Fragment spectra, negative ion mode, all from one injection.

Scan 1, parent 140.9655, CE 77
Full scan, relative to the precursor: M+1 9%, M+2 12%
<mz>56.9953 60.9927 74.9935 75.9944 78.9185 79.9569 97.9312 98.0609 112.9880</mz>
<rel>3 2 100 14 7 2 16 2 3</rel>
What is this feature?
Not annotated. Observed at 1267 s.

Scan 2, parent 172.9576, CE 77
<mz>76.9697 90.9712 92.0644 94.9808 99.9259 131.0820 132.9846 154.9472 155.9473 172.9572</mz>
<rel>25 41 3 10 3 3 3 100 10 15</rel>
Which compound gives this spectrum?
Not annotated. Observed at 1268 s.

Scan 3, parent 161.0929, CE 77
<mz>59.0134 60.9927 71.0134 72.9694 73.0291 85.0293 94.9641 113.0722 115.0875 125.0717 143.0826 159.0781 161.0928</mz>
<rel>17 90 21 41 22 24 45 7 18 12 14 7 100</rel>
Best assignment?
Composition C6H13N2O3-; not identified further. Class: Carboxylic acids and derivatives. Estimated probability 1.00. Observed at 1273 s.
Fragment ions: 161.0928 precursor | 143.0826 C6H11N2O2- (loss of H2O) | 125.0717 C6H9N2O- (loss of 2 H2O) | 115.0875 C5H11N2O- (loss of CH2O2) | 113.0722 C5H9N2O- (loss of CH4O2) | 85.0293 C4H5O2- (loss of C2H8N2O) | 73.0291 C3H5O2- (loss of C3H8N2O) | 71.0134 C3H3O2- (loss of C3H10N2O) | 60.9927 CHO3- | 59.0134 C2H3O2-

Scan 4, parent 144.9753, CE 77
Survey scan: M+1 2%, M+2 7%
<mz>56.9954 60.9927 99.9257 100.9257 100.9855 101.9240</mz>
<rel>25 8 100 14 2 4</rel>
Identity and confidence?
Not annotated. Observed at 1287 s.

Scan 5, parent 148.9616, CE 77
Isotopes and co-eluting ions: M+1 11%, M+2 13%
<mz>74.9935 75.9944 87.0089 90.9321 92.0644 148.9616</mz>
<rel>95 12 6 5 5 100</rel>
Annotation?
Unassigned. Observed at 1291 s.

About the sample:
Source given for the study: Mus musculus
Instrument: Thermo Q Exactive Orbitrap
Run details: chromatography: HILIC; Merck SeQuant ZIC-pHILIC (150 x 2.1mm,5um); material: Feces
Title: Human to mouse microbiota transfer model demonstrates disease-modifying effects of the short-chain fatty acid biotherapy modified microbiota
